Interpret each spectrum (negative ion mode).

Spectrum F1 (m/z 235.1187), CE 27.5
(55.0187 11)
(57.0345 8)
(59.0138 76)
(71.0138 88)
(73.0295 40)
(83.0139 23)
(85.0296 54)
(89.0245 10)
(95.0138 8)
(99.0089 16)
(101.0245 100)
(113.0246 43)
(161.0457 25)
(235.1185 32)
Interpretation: Ion C10H19O6-, likely [M-H]- of C10H20O6; structure open. Likely class: Organooxygen compounds. Estimated probability 0.98.
Ranked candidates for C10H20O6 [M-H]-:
  2-(hydroxymethyl)-6-(2-methylpropoxy)oxane-3,4,5-triol, CC(C)COC1OC(CO)C(O)C(O)C1O (0.08)
  Butyl-a-glucopyranoside, CCCCOC1OC(CO)C(O)C(O)C1O (0.05)
  2,5-bis(hydroxymethyl)-2-(2-methylpropoxy)oxolane-3,4-diol, CC(C)COC1(CO)OC(CO)C(O)C1O (0.03)
  other (0.84)
Annotated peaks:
  235.1185 = C10H19O6- (precursor)
  161.0457 = C6H9O5- (C4H10O lost)
  113.0246 = C5H5O3- (C5H14O3 lost)
  101.0245 = C4H5O3- (C6H14O3 lost)
  99.0089 = C4H3O3- (C6H16O3 lost)
  95.0138 = C5H3O2- (C5H16O4 lost)
  89.0245 = C3H5O3- (C7H14O3 lost)
  85.0296 = C4H5O2- (C6H14O4 lost)
  83.0139 = C4H3O2- (C6H16O4 lost)
  73.0295 = C3H5O2- (C7H14O4 lost)
  71.0138 = C3H3O2- (C7H16O4 lost)
  59.0138 = C2H3O2- (C8H16O4 lost)
  57.0345 = C3H5O- (C7H14O5 lost)
  55.0187 = C3H3O- (C7H16O5 lost)

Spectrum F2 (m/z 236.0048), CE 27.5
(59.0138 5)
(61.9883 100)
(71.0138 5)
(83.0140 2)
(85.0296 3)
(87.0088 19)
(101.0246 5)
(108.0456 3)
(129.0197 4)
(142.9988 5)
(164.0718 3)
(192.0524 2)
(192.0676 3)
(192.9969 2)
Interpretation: Composition C6H6NO9-; not identified further. Estimated probability 0.97.
Annotated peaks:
  142.9988 = C5H3O5- (CH3NO4 lost)
  101.0246 = C4H5O3- (C2HNO6 lost)
  87.0088 = C3H3O3- (C3H3NO6 lost)
  71.0138 = C3H3O2- (C3H3NO7 lost)
  59.0138 = C2H3O2- (C4H3NO7 lost)

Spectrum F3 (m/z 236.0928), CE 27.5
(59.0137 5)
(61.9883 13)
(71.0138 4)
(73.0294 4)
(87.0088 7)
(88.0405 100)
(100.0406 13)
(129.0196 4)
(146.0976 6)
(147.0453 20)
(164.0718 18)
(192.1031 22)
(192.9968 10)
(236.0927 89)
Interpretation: Composition C12H14NO4-; not identified further. Likely class: Carboxylic acids and derivatives. Estimated probability 1.00.
Annotated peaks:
  236.0927 = C12H14NO4- (precursor)
  192.1031 = C11H14NO2- (CO2 lost)
  164.0718 = C9H10NO2- (C3H4O2 lost)
  147.0453 = C9H7O2- (C3H7NO2 lost)
  146.0976 = C10H12N- (C2H2O4 lost)
  100.0406 = C4H6NO2- (C8H8O2 lost)
  88.0405 = C3H6NO2- (C9H8O2 lost)
  87.0088 = C3H3O3- (C9H11NO lost)
  73.0294 = C3H5O2- (C9H9NO2 lost)
  71.0138 = C3H3O2- (C9H11NO2 lost)
  59.0137 = C2H3O2- (C10H11NO2 lost)

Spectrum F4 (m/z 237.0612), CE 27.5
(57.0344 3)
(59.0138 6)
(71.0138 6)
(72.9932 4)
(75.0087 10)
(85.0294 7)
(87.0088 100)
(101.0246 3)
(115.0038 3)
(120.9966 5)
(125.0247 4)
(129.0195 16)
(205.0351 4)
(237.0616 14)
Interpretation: Level 3: related to the [M+HCOO]- ion of Rhamnose, CC(O)C(O)C(O)C(O)C=O, with +CO (+27.9949 Da). Formula C7H12O6, [M+HCOO]-. The scaffold is a hypothesis.
Annotated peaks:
  237.0616 = C8H13O8- (precursor)
  129.0195 = C5H5O4- (C3H8O4 lost)
  101.0246 = C4H5O3- (C4H8O5 lost)
  87.0088 = C3H3O3- (C5H10O5 lost)
  85.0294 = C4H5O2- (C4H8O6 lost)
  72.9932 = C2HO3- (C6H12O5 lost)
  71.0138 = C3H3O2- (C5H10O6 lost)
  59.0138 = C2H3O2- (C6H10O6 lost)
  57.0344 = C3H5O- (C5H8O7 lost)

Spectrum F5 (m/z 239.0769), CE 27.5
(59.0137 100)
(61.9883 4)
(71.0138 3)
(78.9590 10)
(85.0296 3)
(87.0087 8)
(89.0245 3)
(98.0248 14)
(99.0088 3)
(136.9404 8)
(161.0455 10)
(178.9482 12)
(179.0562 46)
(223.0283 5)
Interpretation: Composition C8H15O8-; not identified further. Likely class: Organooxygen compounds. Estimated probability 1.00.
Annotated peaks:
  179.0562 = C6H11O6- (C2H4O2 lost)
  161.0455 = C6H9O5- (C2H6O3 lost)
  87.0087 = C3H3O3- (C5H12O5 lost)
  59.0137 = C2H3O2- (C6H12O6 lost)

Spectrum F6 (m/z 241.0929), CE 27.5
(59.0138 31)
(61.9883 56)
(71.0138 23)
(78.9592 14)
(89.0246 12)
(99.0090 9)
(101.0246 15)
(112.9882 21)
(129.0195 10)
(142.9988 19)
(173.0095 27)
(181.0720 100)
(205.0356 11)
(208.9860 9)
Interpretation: Composition C8H17O8-; not identified further. Estimated probability 1.00.
Annotated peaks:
  181.0720 = C6H13O6- (C2H4O2 lost)
  142.9988 = C5H3O5- (C3H14O3 lost)
  129.0195 = C5H5O4- (C3H12O4 lost)
  112.9882 = C4HO4- (C4H16O4 lost)
  101.0246 = C4H5O3- (C4H12O5 lost)
  99.0090 = C4H3O3- (C4H14O5 lost)
  89.0246 = C3H5O3- (C5H12O5 lost)
  71.0138 = C3H3O2- (C5H14O6 lost)
  59.0138 = C2H3O2- (C6H14O6 lost)

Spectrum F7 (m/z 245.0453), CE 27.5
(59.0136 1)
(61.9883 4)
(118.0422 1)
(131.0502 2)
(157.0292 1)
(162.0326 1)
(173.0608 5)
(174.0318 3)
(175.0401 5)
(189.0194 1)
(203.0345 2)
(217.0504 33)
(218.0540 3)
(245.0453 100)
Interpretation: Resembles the [M-H]- spectrum of Plumbagin (CC1=CC(=O)c2c(O)cccc2C1=O, m/z 187.0401); the precursor differs by +C2H2O2. Ion C13H9O5-, neutral C13H10O5. The scaffold is a hypothesis.
Annotated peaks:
  245.0453 = C13H9O5- (precursor)
  217.0504 = C12H9O4- (CO lost)
  175.0401 = C10H7O3- (C3H2O2 lost)
  174.0318 = C10H6O3-•
  173.0608 = C11H9O2- (C2O3 lost)
  131.0502 = C9H7O- (C4H2O4 lost)

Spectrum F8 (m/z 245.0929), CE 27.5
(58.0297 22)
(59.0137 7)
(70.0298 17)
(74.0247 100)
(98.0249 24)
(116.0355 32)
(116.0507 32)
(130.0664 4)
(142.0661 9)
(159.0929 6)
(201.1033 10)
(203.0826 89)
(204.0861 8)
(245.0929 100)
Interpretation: [M-H]-, C13H14N2O3, CC(=O)NC(Cc1c[nH]c2ccccc12)C(=O)O, N-Acetyltryptophan [level 2]. Class: Organic acids and derivatives / Carboxylic acids and derivatives.
Annotated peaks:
  245.0929 = C13H13N2O3- (precursor)
  203.0826 = C11H11N2O2- (C2H2O lost)
  201.1033 = C12H13N2O- (CO2 lost)
  159.0929 = C10H11N2- (C3H2O3 lost)
  142.0661 = C10H8N- (C3H5NO3 lost)
  130.0664 = C9H8N- (piece *Cc1c[nH]c2ccccc12)
  116.0507 = C8H6N- (piece *c1c[nH]c2ccccc12)
  116.0355 = C4H6NO3- (piece *C(NC(C)=O)C(=O)O)
  98.0249 = C4H4NO2- (C9H9NO lost)
  74.0247 = C2H4NO2- glycinate
  70.0298 = C3H4NO- (C10H9NO2 lost)
  58.0297 = C2H4NO- (C11H9NO2 lost)

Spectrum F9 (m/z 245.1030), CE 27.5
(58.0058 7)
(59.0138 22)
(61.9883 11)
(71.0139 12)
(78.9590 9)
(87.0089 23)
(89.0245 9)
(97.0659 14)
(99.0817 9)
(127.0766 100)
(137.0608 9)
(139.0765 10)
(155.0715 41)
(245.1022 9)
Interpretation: Composition C11H17O6-; not identified further. Estimated probability 1.00.
Annotated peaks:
  245.1022 = C11H17O6- (precursor)
  155.0715 = C8H11O3- (C3H6O3 lost)
  139.0765 = C8H11O2- (C3H6O4 lost)
  137.0608 = C8H9O2- (C3H8O4 lost)
  127.0766 = C7H11O2- (C4H6O4 lost)
  99.0817 = C6H11O- (C5H6O5 lost)
  97.0659 = C6H9O- (C5H8O5 lost)
  89.0245 = C3H5O3- (C8H12O3 lost)
  87.0089 = C3H3O3- (C8H14O3 lost)
  71.0139 = C3H3O2- (C8H14O4 lost)
  59.0138 = C2H3O2- (C9H14O4 lost)

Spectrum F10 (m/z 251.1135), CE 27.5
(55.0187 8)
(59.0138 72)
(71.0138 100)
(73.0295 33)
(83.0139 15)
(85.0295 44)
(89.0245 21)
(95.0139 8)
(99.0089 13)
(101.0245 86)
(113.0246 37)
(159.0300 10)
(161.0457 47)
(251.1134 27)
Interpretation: Ion C10H19O7-, likely [M-H]- of C10H20O7; structure open. Estimated probability 0.98.
Annotated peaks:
  251.1134 = C10H19O7- (precursor)
  161.0457 = C6H9O5- (C4H10O2 lost)
  113.0246 = C5H5O3- (C5H14O4 lost)
  101.0245 = C4H5O3- (C6H14O4 lost)
  99.0089 = C4H3O3- (C6H16O4 lost)
  95.0139 = C5H3O2- (C5H16O5 lost)
  89.0245 = C3H5O3- (C7H14O4 lost)
  85.0295 = C4H5O2- (C6H14O5 lost)
  83.0139 = C4H3O2- (C6H16O5 lost)
  73.0295 = C3H5O2- (C7H14O5 lost)
  71.0138 = C3H3O2- (C7H16O5 lost)
  59.0138 = C2H3O2- (C8H16O5 lost)
  55.0187 = C3H3O- (C7H16O6 lost)

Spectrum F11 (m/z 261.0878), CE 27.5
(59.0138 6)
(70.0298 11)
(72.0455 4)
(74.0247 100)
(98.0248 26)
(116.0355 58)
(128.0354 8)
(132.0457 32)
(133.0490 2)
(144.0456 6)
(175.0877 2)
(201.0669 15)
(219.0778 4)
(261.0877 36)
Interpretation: Composition C13H13N2O4-; not identified further. Estimated probability 1.00.
Annotated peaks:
  261.0877 = C13H13N2O4- (precursor)
  201.0669 = C11H9N2O2- (C2H4O2 lost)
  144.0456 = C9H6NO- (C4H7NO3 lost)
  132.0457 = C8H6NO- (C5H7NO3 lost)
  128.0354 = C5H6NO3- (C8H7NO lost)
  116.0355 = C4H6NO3- (C9H7NO lost)
  98.0248 = C4H4NO2- (C9H9NO2 lost)
  74.0247 = C2H4NO2- (C11H9NO2 lost)
  72.0455 = C3H6NO- (C10H7NO3 lost)
  70.0298 = C3H4NO- (C10H9NO3 lost)
  59.0138 = C2H3O2-

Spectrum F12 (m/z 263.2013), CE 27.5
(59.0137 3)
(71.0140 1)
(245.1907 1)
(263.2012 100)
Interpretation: Ion C17H27O2-, likely [M-H]- of C17H28O2; structure open. Estimated probability 1.00.
Annotated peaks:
  263.2012 = C17H27O2- (precursor)
  245.1907 = C17H25O- (H2O lost)
  71.0140 = C3H3O2- (C14H24 lost)
  59.0137 = C2H3O2-

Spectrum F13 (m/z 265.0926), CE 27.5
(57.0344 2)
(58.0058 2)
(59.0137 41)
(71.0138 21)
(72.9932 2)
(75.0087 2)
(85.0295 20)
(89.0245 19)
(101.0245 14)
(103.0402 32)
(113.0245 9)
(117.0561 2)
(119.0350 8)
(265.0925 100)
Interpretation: Ion C10H17O8-, likely [M-H]- of C10H18O8; structure open. Likely class: Organooxygen compounds. Estimated probability 0.99.
Ranked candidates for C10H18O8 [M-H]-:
  CC(C)(OC1OC(CO)C(O)C(O)C1O)C(=O)O (0.23)
  other (0.77)
Annotated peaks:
  265.0925 = C10H17O8- (precursor)
  119.0350 = C4H7O4- (C6H10O4 lost)
  117.0561 = C5H9O3- (C5H8O5 lost)
  113.0245 = C5H5O3- (C5H12O5 lost)
  103.0402 = C4H7O3- (C6H10O5 lost)
  101.0245 = C4H5O3- (C6H12O5 lost)
  89.0245 = C3H5O3- (C7H12O5 lost)
  85.0295 = C4H5O2- (C6H12O6 lost)
  75.0087 = C2H3O3- (C8H14O5 lost)
  72.9932 = C2HO3- (C8H16O5 lost)
  71.0138 = C3H3O2- (C7H14O6 lost)
  59.0137 = C2H3O2-
  57.0344 = C3H5O-

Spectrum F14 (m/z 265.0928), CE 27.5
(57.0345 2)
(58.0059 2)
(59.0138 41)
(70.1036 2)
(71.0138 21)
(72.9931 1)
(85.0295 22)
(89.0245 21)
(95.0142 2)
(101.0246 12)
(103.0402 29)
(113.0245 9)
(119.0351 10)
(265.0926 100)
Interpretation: Ion C10H17O8-, likely [M-H]- of C10H18O8; structure open. Likely class: Organooxygen compounds. Estimated probability 0.99.
Ranked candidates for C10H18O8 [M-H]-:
  CC(C)(OC1OC(CO)C(O)C(O)C1O)C(=O)O (0.23)
  other (0.77)
Annotated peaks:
  265.0926 = C10H17O8- (precursor)
  119.0351 = C4H7O4- (C6H10O4 lost)
  113.0245 = C5H5O3- (C5H12O5 lost)
  103.0402 = C4H7O3- (C6H10O5 lost)
  101.0246 = C4H5O3- (C6H12O5 lost)
  95.0142 = C5H3O2- (C5H14O6 lost)
  89.0245 = C3H5O3- (C7H12O5 lost)
  85.0295 = C4H5O2- (C6H12O6 lost)
  71.0138 = C3H3O2- (C7H14O6 lost)
  59.0138 = C2H3O2-
  57.0345 = C3H5O-

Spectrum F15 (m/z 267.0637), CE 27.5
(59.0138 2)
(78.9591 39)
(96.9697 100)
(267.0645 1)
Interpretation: Ion C9H16O7P-, likely [M-H]- of C9H17O7P; structure open. Estimated probability 0.98.
Annotated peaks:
  267.0645 = C9H16O7P- (precursor)
  96.9697 = H2O4P- (C9H14O3 lost)
  78.9591 = O3P- (C9H16O4 lost)

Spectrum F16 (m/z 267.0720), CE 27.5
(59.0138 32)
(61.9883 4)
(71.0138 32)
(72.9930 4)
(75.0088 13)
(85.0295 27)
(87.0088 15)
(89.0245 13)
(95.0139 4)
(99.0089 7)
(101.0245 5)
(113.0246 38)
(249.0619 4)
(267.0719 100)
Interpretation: Composition C9H15O9-; not identified further. Estimated probability 1.00.
Annotated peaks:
  267.0719 = C9H15O9- (precursor)
  249.0619 = C9H13O8- (H2O lost)
  113.0246 = C5H5O3- (C4H10O6 lost)
  101.0245 = C4H5O3- (C5H10O6 lost)
  99.0089 = C4H3O3- (C5H12O6 lost)
  95.0139 = C5H3O2- (C4H12O7 lost)
  89.0245 = C3H5O3- (C6H10O6 lost)
  87.0088 = C3H3O3- (C6H12O6 lost)
  85.0295 = C4H5O2- (C5H10O7 lost)
  75.0088 = C2H3O3- (C7H12O6 lost)
  72.9930 = C2HO3- (C7H14O6 lost)
  71.0138 = C3H3O2- (C6H12O7 lost)
  59.0138 = C2H3O2-

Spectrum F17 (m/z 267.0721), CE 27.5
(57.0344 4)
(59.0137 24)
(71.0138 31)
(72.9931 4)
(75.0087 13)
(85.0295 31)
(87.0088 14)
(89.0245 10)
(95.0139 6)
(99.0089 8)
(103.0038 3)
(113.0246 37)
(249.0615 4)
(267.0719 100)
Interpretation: Ion C9H15O9-, likely [M-H]- of C9H16O9; structure open. Estimated probability 0.99.
Ranked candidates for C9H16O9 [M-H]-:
  O=C(O)C1OC(OCC(O)CO)C(O)C(O)C1O (in silico) (0.06)
  O=C(O)C1OC(C(O)C(O)CO)C(O)C(O)C1O (0.05)
  O=C(O)C1OC(OC(CO)CO)C(O)C(O)C1O (in silico) (0.04)
  other (0.85)
Annotated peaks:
  267.0719 = C9H15O9- (precursor)
  249.0615 = C9H13O8- (H2O lost)
  113.0246 = C5H5O3- (C4H10O6 lost)
  103.0038 = C3H3O4- (C6H12O5 lost)
  99.0089 = C4H3O3- (C5H12O6 lost)
  95.0139 = C5H3O2- (C4H12O7 lost)
  89.0245 = C3H5O3- (C6H10O6 lost)
  87.0088 = C3H3O3- (C6H12O6 lost)
  85.0295 = C4H5O2- (C5H10O7 lost)
  75.0087 = C2H3O3- (C7H12O6 lost)
  72.9931 = C2HO3- (C7H14O6 lost)
  71.0138 = C3H3O2- (C6H12O7 lost)
  59.0137 = C2H3O2-
  57.0344 = C3H5O-

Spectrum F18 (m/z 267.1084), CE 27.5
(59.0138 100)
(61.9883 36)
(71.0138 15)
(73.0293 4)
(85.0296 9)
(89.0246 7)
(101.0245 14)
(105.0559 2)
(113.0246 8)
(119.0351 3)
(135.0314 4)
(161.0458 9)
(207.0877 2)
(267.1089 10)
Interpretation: Composition C10H19O8-; not identified further. Estimated probability 1.00.
Annotated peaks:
  267.1089 = C10H19O8- (precursor)
  161.0458 = C6H9O5- (C4H10O3 lost)
  113.0246 = C5H5O3- (C5H14O5 lost)
  101.0245 = C4H5O3- (C6H14O5 lost)
  89.0246 = C3H5O3- (C7H14O5 lost)
  85.0296 = C4H5O2- (C6H14O6 lost)
  71.0138 = C3H3O2- (C7H16O6 lost)
  59.0138 = C2H3O2-

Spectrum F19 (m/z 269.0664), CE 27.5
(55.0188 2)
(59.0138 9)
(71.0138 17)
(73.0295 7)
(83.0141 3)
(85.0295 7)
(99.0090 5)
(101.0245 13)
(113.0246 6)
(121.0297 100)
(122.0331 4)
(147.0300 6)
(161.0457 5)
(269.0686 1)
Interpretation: Ion C12H13O7-, likely [M-H]- of C12H14O7; structure open. Estimated probability 0.93.
Annotated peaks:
  269.0686 = C12H13O7- (precursor)
  161.0457 = C6H9O5- (C6H4O2 lost)
  147.0300 = C5H7O5- (C7H6O2 lost)
  121.0297 = C7H5O2- (C5H8O5 lost)
  113.0246 = C5H5O3- (C7H8O4 lost)
  101.0245 = C4H5O3- (C8H8O4 lost)
  99.0090 = C4H3O3- (C8H10O4 lost)
  85.0295 = C4H5O2- (C8H8O5 lost)
  73.0295 = C3H5O2- (C9H8O5 lost)
  71.0138 = C3H3O2- (C9H10O5 lost)
  59.0138 = C2H3O2-

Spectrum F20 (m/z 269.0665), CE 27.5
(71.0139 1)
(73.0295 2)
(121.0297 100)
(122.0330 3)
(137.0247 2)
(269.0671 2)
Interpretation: Ion C12H13O7-, likely [M-H]- of C12H14O7; structure open. Estimated probability 0.96.
Annotated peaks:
  269.0671 = C12H13O7- (precursor)
  121.0297 = C7H5O2- (C5H8O5 lost)

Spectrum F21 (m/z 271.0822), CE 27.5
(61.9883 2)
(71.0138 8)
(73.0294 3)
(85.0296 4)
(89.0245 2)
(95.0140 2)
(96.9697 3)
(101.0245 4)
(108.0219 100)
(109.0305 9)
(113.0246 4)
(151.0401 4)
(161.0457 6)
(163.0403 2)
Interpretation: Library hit: Arbutin; C12H16O7; [M-H]-; OCC1OC(Oc2ccc(O)cc2)C(O)C(O)C1O. Stereochemistry is not determined. (Organic oxygen compounds > Organooxygen compounds).
Annotated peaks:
  163.0403 = C9H7O3- (C3H8O4 lost)
  161.0457 = C6H9O5- (C6H6O2 lost)
  151.0401 = C8H7O3- (C4H8O4 lost)
  113.0246 = C5H5O3- (C7H10O4 lost)
  109.0305 = C6H5O2- (C6H10O5 lost)
  108.0219 = C6H4O2-•
  101.0245 = C4H5O3- (C8H10O4 lost)
  95.0140 = C5H3O2- (C7H12O5 lost)
  85.0296 = C4H5O2- (C8H10O5 lost)
  73.0294 = C3H5O2- (C9H10O5 lost)
  71.0138 = C3H3O2-

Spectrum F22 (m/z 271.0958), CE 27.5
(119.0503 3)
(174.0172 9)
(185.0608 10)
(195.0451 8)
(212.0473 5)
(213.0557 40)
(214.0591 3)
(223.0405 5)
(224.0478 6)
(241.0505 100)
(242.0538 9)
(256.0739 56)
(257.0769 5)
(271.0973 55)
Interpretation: Ion C16H15O4-, likely [M-H]- of C16H16O4; structure open. Estimated probability 0.97.
Annotated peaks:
  271.0973 = C16H15O4- (precursor)
  256.0739 = C15H12O4-•
  241.0505 = C14H9O4- (C2H6 lost)
  213.0557 = C13H9O3- (C3H6O lost)
  195.0451 = C13H7O2- (C3H8O2 lost)
  185.0608 = C12H9O2- (C4H6O2 lost)

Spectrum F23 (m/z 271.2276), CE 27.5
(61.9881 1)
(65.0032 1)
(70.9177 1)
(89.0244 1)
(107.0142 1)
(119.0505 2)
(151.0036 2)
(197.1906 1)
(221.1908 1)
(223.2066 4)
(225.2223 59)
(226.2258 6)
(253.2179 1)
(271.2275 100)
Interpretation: Composition C16H31O3-; not identified further. Estimated probability 1.00.
Annotated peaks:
  271.2275 = C16H31O3- (precursor)
  225.2223 = C15H29O- (CH2O2 lost)
  223.2066 = C15H27O- (CH4O2 lost)

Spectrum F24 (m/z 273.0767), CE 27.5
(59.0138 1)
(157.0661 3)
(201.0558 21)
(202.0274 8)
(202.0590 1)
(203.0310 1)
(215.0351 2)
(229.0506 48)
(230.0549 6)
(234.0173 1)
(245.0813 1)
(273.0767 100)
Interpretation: Ion C15H13O5-, likely [M-H]- of C15H14O5; structure open. Estimated probability 0.99.
Ranked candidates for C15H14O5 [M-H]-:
  CC1Cc2cc3c(c(O)c2C(C)O1)C(O)=CC(=O)C3=O (0.32)
  other (0.68)
Annotated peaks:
  273.0767 = C15H13O5- (precursor)
  229.0506 = C13H9O4- (C2H4O lost)
  202.0274 = C11H6O4-•
  201.0558 = C12H9O3- (C3H4O2 lost)
  157.0661 = C11H9O- (C4H4O4 lost)

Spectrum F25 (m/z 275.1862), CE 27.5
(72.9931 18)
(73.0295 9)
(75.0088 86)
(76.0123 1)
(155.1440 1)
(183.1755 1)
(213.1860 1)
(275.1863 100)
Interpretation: Ion C14H27O5-, likely [M-H]- of C14H28O5; structure open. Likely class: Fatty Acyls. Estimated probability 0.99.
Ranked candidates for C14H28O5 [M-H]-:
  CCCCCCCCCC(O)CC(O)C(O)C(=O)O (in silico) (0.15)
  other (0.85)
Annotated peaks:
  275.1863 = C14H27O5- (precursor)
  75.0088 = C2H3O3-
  73.0295 = C3H5O2-
  72.9931 = C2HO3-

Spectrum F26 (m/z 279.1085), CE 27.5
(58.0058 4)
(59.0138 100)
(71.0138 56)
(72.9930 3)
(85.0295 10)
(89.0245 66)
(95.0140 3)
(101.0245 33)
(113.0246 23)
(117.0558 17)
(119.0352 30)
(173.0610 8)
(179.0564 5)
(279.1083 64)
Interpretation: Ion C11H19O8-, likely [M-H]- of C11H20O8; structure open. Estimated probability 0.98.
Annotated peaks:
  279.1083 = C11H19O8- (precursor)
  179.0564 = C6H11O6- (C5H8O2 lost)
  119.0352 = C4H7O4- (C7H12O4 lost)
  117.0558 = C5H9O3- (C6H10O5 lost)
  113.0246 = C5H5O3- (C6H14O5 lost)
  101.0245 = C4H5O3- (C7H14O5 lost)
  89.0245 = C3H5O3- (C8H14O5 lost)
  85.0295 = C4H5O2- (C7H14O6 lost)
  71.0138 = C3H3O2-
  59.0138 = C2H3O2-

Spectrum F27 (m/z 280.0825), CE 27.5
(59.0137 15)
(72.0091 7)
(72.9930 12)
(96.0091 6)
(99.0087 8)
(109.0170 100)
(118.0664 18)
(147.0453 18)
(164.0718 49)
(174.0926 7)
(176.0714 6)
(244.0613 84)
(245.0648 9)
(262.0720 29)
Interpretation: Ion C13H14NO6-, likely [M-H]- of C13H15NO6; structure open. Likely class: Carboxylic acids and derivatives. Estimated probability 0.98.
Ranked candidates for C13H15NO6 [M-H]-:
  O=C(O)CC(O)C(=O)NC(Cc1ccccc1)C(=O)O (in silico) (0.12)
  O=C(CC(O)C(=O)O)NC(Cc1ccccc1)C(=O)O (in silico) (0.07)
  other (0.81)
Annotated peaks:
  262.0720 = C13H12NO5- (H2O lost)
  244.0613 = C13H10NO4- (2 H2O lost)
  176.0714 = C10H10NO2- (C3H4O4 lost)
  174.0926 = C11H12NO- (C2H2O5 lost)
  164.0718 = C9H10NO2- (C4H4O4 lost)
  147.0453 = C9H7O2- (C4H7NO4 lost)
  118.0664 = C8H8N- (C5H6O6 lost)
  109.0170 = C5H3NO2-•
  99.0087 = C4H3O3- (C9H11NO3 lost)
  96.0091 = C4H2NO2- (C9H12O4 lost)
  72.9930 = C2HO3-
  72.0091 = C2H2NO2-
  59.0137 = C2H3O2-

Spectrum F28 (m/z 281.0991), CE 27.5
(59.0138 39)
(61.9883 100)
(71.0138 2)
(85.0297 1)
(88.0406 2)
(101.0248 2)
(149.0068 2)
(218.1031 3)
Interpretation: Composition C9H17N2O8-; not identified further. Estimated probability 0.96.
Annotated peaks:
  59.0138 = C2H3O2-

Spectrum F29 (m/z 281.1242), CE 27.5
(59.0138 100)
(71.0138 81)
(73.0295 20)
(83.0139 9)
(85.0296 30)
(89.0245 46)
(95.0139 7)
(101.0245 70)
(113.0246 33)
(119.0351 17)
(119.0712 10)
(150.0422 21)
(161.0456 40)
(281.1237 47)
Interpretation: Ion C11H21O8-, likely [M-H]- of C11H22O8; structure open. Estimated probability 0.98.
Ranked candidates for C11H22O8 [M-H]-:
  CC(O)C(O)CCOC1OC(CO)C(O)C(O)C1O (0.06)
  CC(C)(O)C(O)COC1OC(CO)C(O)C(O)C1O (in silico) (0.05)
  other (0.89)
Annotated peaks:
  281.1237 = C11H21O8- (precursor)
  161.0456 = C6H9O5- (C5H12O3 lost)
  119.0712 = C5H11O3- (C6H10O5 lost)
  119.0351 = C4H7O4- (C7H14O4 lost)
  113.0246 = C5H5O3- (C6H16O5 lost)
  101.0245 = C4H5O3- (C7H16O5 lost)
  95.0139 = C5H3O2- (C6H18O6 lost)
  89.0245 = C3H5O3- (C8H16O5 lost)
  85.0296 = C4H5O2- (C7H16O6 lost)
  83.0139 = C4H3O2- (C7H18O6 lost)
  73.0295 = C3H5O2-
  71.0138 = C3H3O2-
  59.0138 = C2H3O2-

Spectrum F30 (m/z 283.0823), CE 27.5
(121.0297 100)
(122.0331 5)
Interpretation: Ion C13H15O7-, likely [M-H]- of C13H16O7; structure open. Estimated probability 0.99.
Annotated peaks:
  121.0297 = C7H5O2- (C6H10O5 lost)
